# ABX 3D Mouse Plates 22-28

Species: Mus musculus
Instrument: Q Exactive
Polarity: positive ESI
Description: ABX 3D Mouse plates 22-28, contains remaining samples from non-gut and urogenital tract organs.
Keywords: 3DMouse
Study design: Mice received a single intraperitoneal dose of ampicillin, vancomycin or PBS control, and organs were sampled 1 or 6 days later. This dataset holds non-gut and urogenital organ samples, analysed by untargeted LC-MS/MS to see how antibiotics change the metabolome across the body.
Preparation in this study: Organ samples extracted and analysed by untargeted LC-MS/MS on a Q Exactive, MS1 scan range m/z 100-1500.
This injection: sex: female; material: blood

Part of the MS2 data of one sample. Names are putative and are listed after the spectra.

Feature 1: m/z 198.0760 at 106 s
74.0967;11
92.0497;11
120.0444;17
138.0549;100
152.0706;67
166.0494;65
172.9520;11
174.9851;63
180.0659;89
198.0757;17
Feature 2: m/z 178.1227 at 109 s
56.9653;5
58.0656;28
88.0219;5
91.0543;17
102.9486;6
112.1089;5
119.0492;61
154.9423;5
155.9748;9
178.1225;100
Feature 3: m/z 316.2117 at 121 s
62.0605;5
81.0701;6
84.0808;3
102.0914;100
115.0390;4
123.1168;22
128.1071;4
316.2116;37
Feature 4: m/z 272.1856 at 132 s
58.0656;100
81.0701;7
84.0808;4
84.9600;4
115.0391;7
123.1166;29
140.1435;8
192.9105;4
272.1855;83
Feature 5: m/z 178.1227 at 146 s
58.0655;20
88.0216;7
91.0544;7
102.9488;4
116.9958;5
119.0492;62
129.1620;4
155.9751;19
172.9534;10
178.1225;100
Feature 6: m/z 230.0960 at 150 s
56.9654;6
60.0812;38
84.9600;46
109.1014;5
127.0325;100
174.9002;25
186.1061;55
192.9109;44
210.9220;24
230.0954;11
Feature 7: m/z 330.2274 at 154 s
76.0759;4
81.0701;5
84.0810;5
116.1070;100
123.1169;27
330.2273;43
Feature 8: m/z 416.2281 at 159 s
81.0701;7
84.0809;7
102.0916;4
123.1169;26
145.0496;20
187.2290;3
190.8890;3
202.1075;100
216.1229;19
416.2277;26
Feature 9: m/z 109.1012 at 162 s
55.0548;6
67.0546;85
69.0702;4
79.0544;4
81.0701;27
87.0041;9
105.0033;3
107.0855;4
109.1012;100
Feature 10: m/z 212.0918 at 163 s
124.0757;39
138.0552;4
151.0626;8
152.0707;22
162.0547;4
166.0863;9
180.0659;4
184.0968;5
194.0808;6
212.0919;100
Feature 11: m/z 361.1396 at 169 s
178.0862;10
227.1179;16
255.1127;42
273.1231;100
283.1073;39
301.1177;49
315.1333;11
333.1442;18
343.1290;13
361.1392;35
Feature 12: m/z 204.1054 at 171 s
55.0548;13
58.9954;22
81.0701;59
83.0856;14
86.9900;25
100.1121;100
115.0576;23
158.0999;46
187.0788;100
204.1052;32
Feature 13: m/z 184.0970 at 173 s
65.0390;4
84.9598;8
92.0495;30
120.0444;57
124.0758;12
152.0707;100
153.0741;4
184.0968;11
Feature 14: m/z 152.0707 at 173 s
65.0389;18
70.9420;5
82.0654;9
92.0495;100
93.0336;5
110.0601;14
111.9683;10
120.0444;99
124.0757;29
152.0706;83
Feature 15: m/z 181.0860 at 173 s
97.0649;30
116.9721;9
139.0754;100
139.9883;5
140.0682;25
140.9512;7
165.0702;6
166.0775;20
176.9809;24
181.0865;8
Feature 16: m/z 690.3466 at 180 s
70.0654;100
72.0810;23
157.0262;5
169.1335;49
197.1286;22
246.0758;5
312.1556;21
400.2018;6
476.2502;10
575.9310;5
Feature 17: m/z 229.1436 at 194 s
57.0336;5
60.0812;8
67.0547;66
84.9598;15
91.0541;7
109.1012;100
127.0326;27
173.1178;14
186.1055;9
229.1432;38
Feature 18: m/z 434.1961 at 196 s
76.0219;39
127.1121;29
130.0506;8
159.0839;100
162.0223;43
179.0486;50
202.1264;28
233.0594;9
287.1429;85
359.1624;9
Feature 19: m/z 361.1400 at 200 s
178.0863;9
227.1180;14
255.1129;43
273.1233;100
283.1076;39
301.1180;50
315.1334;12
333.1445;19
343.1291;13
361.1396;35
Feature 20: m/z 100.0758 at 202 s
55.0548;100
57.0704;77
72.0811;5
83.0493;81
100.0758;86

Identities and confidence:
1 (198.0760): C9H12NO4+; most likely C9H11NO4 as [M+H]+. No structure assigned.
Annotated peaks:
- m/z 198.0757 C9H12NO4+ precursor
- m/z 180.0659 C9H10NO3+ loss of H2O
- m/z 166.0494 C8H8NO3+ loss of CH4O
- m/z 152.0706 C8H10NO2+ loss of CH2O2
- m/z 138.0549 C7H8NO2+ loss of C2H4O2
- m/z 120.0444 C7H6NO+ loss of C2H6O3
- m/z 92.0497 C6H6N+ loss of C3H6O4
2 (178.1227): Ion formula C11H16NO+; adduct and structure open.
Structure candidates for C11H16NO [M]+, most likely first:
- (3-formylphenyl)methyl-trimethylazanium, C[N+](C)(C)Cc1cccc(C=O)c1 0.28
- (2-formylphenyl)methyl-trimethylazanium, C[N+](C)(C)Cc1ccccc1C=O 0.27
- trimethyl(phenacyl)azanium, C[N+](C)(C)CC(=O)c1ccccc1 0.16
- (4-formylphenyl)methyl-trimethylazanium, C[N+](C)(C)Cc1ccc(C=O)cc1 0.04
- not listed 0.25
Annotated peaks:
- m/z 178.1225 C11H16NO+ precursor
- m/z 119.0492 C8H7O+ loss of C3H9N
- m/z 91.0543 C7H7+ loss of C4H9NO
- m/z 58.0656 C3H8N+ loss of C8H8O
3 (316.2117): C16H30NO5+; most likely C16H29NO5 as [M+H]+. No structure assigned.
Structure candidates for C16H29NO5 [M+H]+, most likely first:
- COC(=O)CCC(=O)OCCN1C(C)(C)CC(O)CC1(C)C 0.11
- CC1(C)CC(OC(=O)CCCC(=O)O)CC(C)(C)N1CCO (in silico) 0.03
- COC(=O)CCC(=O)OC1CC(C)(C)N(CCO)C(C)(C)C1 (in silico) 0.03
- not listed 0.83
Annotated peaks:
- m/z 316.2116 C16H30NO5+ precursor
- m/z 123.1168 C9H15+ loss of C7H15NO5
- m/z 102.0914 C5H12NO+
- m/z 81.0701 C6H9+
- m/z 62.0605 C2H8NO+
4 (272.1856): C14H26NO4+; most likely C14H25NO4 as [M+H]+. No structure assigned.
Structure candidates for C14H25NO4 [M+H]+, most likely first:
- COC(=O)CCC(=O)OC1CC(C)(C)NC(C)(C)C1 0.25
- CC1(C)CC(OC(=O)CCCC(=O)O)CC(C)(C)N1 0.23
- CC(CC(=O)OC1CC(C)(C)NC(C)(C)C1)C(=O)O 0.04
- not listed 0.48
Annotated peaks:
- m/z 272.1855 C14H26NO4+ precursor
- m/z 140.1435 C9H18N+ loss of C5H8O4
- m/z 123.1166 C9H15+ loss of C5H11NO4
- m/z 115.0391 C5H7O3+ loss of C9H19NO
- m/z 81.0701 C6H9+ loss of C8H17NO4
- m/z 58.0656 C3H8N+
5 (178.1227): Ion formula C11H16NO+; adduct and structure open.
Structure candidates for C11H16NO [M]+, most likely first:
- trimethyl(phenacyl)azanium, C[N+](C)(C)CC(=O)c1ccccc1 0.23
- (3-formylphenyl)methyl-trimethylazanium, C[N+](C)(C)Cc1cccc(C=O)c1 0.18
- (2-formylphenyl)methyl-trimethylazanium, C[N+](C)(C)Cc1ccccc1C=O 0.17
- (4-formylphenyl)methyl-trimethylazanium, C[N+](C)(C)Cc1ccc(C=O)cc1 0.04
- not listed 0.38
Annotated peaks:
- m/z 178.1225 C11H16NO+ precursor
- m/z 119.0492 C8H7O+ loss of C3H9N
- m/z 91.0544 C7H7+ loss of C4H9NO
- m/z 58.0655 C3H8N+ loss of C8H8O
6 (230.0960): Ion formula C9H16N3O2S+; adduct and structure open.
Annotated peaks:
- m/z 230.0954 C9H16N3O2S+ precursor
- m/z 186.1061 C8H16N3S+ loss of CO2
- m/z 127.0325 C5H7N2S+ loss of C4H9NO2
- m/z 109.1014 C8H13+ loss of CH3N3O2S
- m/z 60.0812 C3H10N+ loss of C6H6N2O2S
7 (330.2274): C17H32NO5+; most likely C17H31NO5 as [M+H]+. No structure assigned.
Structure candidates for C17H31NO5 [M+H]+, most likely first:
- COCCN1C(C)(C)CC(OC(=O)CCCC(=O)O)CC1(C)C (in silico) 0.09
- COCCN1C(C)(C)CC(OC(=O)CCC(=O)OC)CC1(C)C (in silico) 0.06
- not listed 0.85
Annotated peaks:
- m/z 330.2273 C17H32NO5+ precursor
- m/z 123.1169 C9H15+
- m/z 116.1070 C6H14NO+
- m/z 84.0810 C5H10N+
- m/z 81.0701 C6H9+
- m/z 76.0759 C3H10NO+
8 (416.2281): C20H34NO8+; most likely C20H33NO8 as [M+H]+. No structure assigned.
Structure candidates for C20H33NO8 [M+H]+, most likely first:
- COC(=O)CCC(=O)OC1CC(C)(C)N(CCOC(=O)CCC(=O)O)C(C)(C)C1 (in silico) 0.21
- not listed 0.79
Annotated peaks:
- m/z 416.2277 C20H34NO8+ precursor
- m/z 216.1229 C10H18NO4+
- m/z 202.1075 C9H16NO4+
- m/z 145.0496 C6H9O4+
- m/z 123.1169 C9H15+
- m/z 84.0809 C5H10N+
- m/z 81.0701 C6H9+
9 (109.1012): Ion formula C8H13+; adduct and structure open.
Annotated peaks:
- m/z 109.1012 C8H13+ precursor
- m/z 81.0701 C6H9+ loss of C2H4
- m/z 79.0544 C6H7+ loss of C2H6
- m/z 69.0702 C5H9+ loss of C3H4
- m/z 67.0546 C5H7+ loss of C3H6
- m/z 55.0548 C4H7+ loss of C4H6
10 (212.0918): C10H14NO4+; most likely C10H13NO4 as [M+H]+. No structure assigned.
Annotated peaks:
- m/z 212.0919 C10H14NO4+ precursor
- m/z 194.0808 C10H12NO3+ loss of H2O
- m/z 184.0968 C9H14NO3+ loss of CO
- m/z 180.0659 C9H10NO3+ loss of CH4O
- m/z 166.0863 C9H12NO2+ loss of CH2O2
- m/z 162.0547 C9H8NO2+ loss of CH6O2
- m/z 152.0707 C8H10NO2+ loss of C2H4O2
- m/z 151.0626 C8H9NO2+•
- m/z 138.0552 C7H8NO2+ loss of C3H6O2
- m/z 124.0757 C7H10NO+ loss of C3H4O3
11 (361.1396): C18H21N2O6+; most likely C18H20N2O6 as [M+H]+. No structure assigned.
Structure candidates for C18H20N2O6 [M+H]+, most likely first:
- CC1=C(CCC(=O)O)C(=Cc2[nH]c(C=O)c(C)c2CCC(=O)O)NC1=O (in silico) 0.09
- Cc1c(-c2[nH]c(C=O)c(CCC(=O)O)c2C)[nH]c(C=O)c1CCC(=O)O (in silico) 0.03
- Cc1c(C=O)[nH]c(-c2[nH]c(C=O)c(C)c2CCC(=O)O)c1CCC(=O)O (in silico) 0.03
- not listed 0.85
Annotated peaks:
- m/z 361.1392 C18H21N2O6+ precursor
- m/z 343.1290 C18H19N2O5+ loss of H2O
- m/z 333.1442 C17H21N2O5+ loss of CO
- m/z 315.1333 C17H19N2O4+ loss of CH2O2
- m/z 301.1177 C16H17N2O4+ loss of C2H4O2
- m/z 283.1073 C16H15N2O3+ loss of C2H6O3
- m/z 273.1231 C15H17N2O3+ loss of C3H4O3
- m/z 255.1127 C15H15N2O2+ loss of C3H6O4
- m/z 227.1179 C14H15N2O+ loss of C4H6O5
- m/z 178.0862 C10H12NO2+ loss of C8H9NO4
12 (204.1054): Ion formula C9H18NO2S+; adduct and structure open. Likely class: Carboxylic acids and derivatives.
Annotated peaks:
- m/z 204.1052 C9H18NO2S+ precursor
- m/z 187.0788 C9H15O2S+ loss of NH3
- m/z 158.0999 C8H16NS+ loss of CH2O2
- m/z 115.0576 C6H11S+ loss of C3H7NO2
- m/z 100.1121 C6H14N+ loss of C3H4O2S
- m/z 86.9900 C3H3OS+ loss of C6H15NO
- m/z 83.0856 C6H11+ loss of C3H7NO2S
- m/z 81.0701 C6H9+ loss of C3H9NO2S
- m/z 58.9954 C2H3S+ loss of C7H15NO2
- m/z 55.0548 C4H7+ loss of C5H11NO2S
13 (184.0970): C9H14NO3+; most likely C9H13NO3 as [M+H]+. No structure assigned.
Annotated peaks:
- m/z 184.0968 C9H14NO3+ precursor
- m/z 152.0707 C8H10NO2+ loss of CH4O
- m/z 124.0758 C7H10NO+ loss of C2H4O2
- m/z 120.0444 C7H6NO+ loss of C2H8O2
- m/z 92.0495 C6H6N+ loss of C3H8O3
14 (152.0707): Ion formula C8H10NO2+; adduct and structure open.
Annotated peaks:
- m/z 152.0706 C8H10NO2+ precursor
- m/z 124.0757 C7H10NO+ loss of CO
- m/z 120.0444 C7H6NO+ loss of CH4O
- m/z 110.0601 C6H8NO+ loss of C2H2O
- m/z 93.0336 C6H5O+ loss of C2H5NO
- m/z 92.0495 C6H6N+ loss of C2H4O2
- m/z 82.0654 C5H8N+ loss of C3H2O2
- m/z 65.0389 C5H5+ loss of C3H5NO2
15 (181.0860): Ion formula C10H13O3+; adduct and structure open.
Structure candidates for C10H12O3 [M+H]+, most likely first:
- COc1ccc(C(C)=O)cc1OC 0.08
- 1-(5-acetyl-2,4-dimethylfuran-3-yl)ethanone, CC(=O)c1oc(C)c(C(C)=O)c1C 0.03
- not listed 0.89
Annotated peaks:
- m/z 181.0865 C10H13O3+ precursor
- m/z 139.0754 C8H11O2+ loss of C2H2O
- m/z 97.0649 C6H9O+ loss of C4H4O2
16 (690.3466): C32H48N7O10+; most likely C32H47N7O10 as [M+H]+. No structure assigned.
Structure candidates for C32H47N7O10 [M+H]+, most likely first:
- CC(C)C(N)C(=O)NC(CC(=O)O)C(=O)N1CCCC1C(=O)NC(C(=O)NC(CC(N)=O)C(=O)NC(Cc1ccccc1)C(=O)O)C(C)C (in silico) 0.21
- not listed 0.79
Annotated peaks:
- m/z 312.1556 C14H22N3O5+
- m/z 246.0758 C13H12NO4+
- m/z 197.1286 C10H17N2O2+
- m/z 169.1335 C9H17N2O+
- m/z 72.0810 C4H10N+
- m/z 70.0654 C4H8N+
17 (229.1436): C12H21O4+; most likely C12H20O4 as [M+H]+. No structure assigned.
Annotated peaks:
- m/z 229.1432 C12H21O4+ precursor
- m/z 173.1178 C9H17O3+ loss of C3H4O
- m/z 109.1012 C8H13+ loss of C4H8O4
- m/z 91.0541 C7H7+ loss of C5H14O4
- m/z 67.0547 C5H7+ loss of C7H14O4
- m/z 57.0336 C3H5O+ loss of C9H16O3
18 (434.1961): C18H32N3O7S+; most likely C18H31N3O7S as [M+H]+. No structure assigned.
Structure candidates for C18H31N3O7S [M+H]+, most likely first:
- CCCCCC(=O)CCSCC(NC(=O)CCC(N)C(=O)O)C(=O)NCC(=O)O (in silico) 0.21
- not listed 0.79
Annotated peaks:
- m/z 359.1624 C16H27N2O5S+ loss of C2H5NO2
- m/z 287.1429 C13H23N2O3S+ loss of C5H9NO4
- m/z 202.1264 C10H20NOS+
- m/z 162.0223 C5H8NO3S+
- m/z 159.0839 C8H15OS+
- m/z 130.0506 C5H8NO3+
- m/z 127.1121 C8H15O+
- m/z 76.0219 C2H6NS+
19 (361.1400): C18H21N2O6+; most likely C18H20N2O6 as [M+H]+. No structure assigned.
Structure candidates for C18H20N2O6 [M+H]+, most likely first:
- CC1=C(CCC(=O)O)C(=Cc2[nH]c(C=O)c(C)c2CCC(=O)O)NC1=O (in silico) 0.09
- Cc1c(-c2[nH]c(C=O)c(CCC(=O)O)c2C)[nH]c(C=O)c1CCC(=O)O (in silico) 0.03
- Cc1c(C=O)[nH]c(-c2[nH]c(C=O)c(C)c2CCC(=O)O)c1CCC(=O)O (in silico) 0.03
- not listed 0.85
Annotated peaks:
- m/z 361.1396 C18H21N2O6+ precursor
- m/z 343.1291 C18H19N2O5+ loss of H2O
- m/z 333.1445 C17H21N2O5+ loss of CO
- m/z 315.1334 C17H19N2O4+ loss of CH2O2
- m/z 301.1180 C16H17N2O4+ loss of C2H4O2
- m/z 283.1076 C16H15N2O3+ loss of C2H6O3
- m/z 273.1233 C15H17N2O3+ loss of C3H4O3
- m/z 255.1129 C15H15N2O2+ loss of C3H6O4
- m/z 227.1180 C14H15N2O+ loss of C4H6O5
- m/z 178.0863 C10H12NO2+ loss of C8H9NO4
20 (100.0758): Ion formula C5H10NO+; adduct and structure open.
Annotated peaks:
- m/z 100.0758 C5H10NO+ precursor
- m/z 83.0493 C5H7O+ loss of NH3
- m/z 72.0811 C4H10N+ loss of CO
- m/z 57.0704 C4H9+ loss of HNCO
- m/z 55.0548 C4H7+ loss of CH3NO
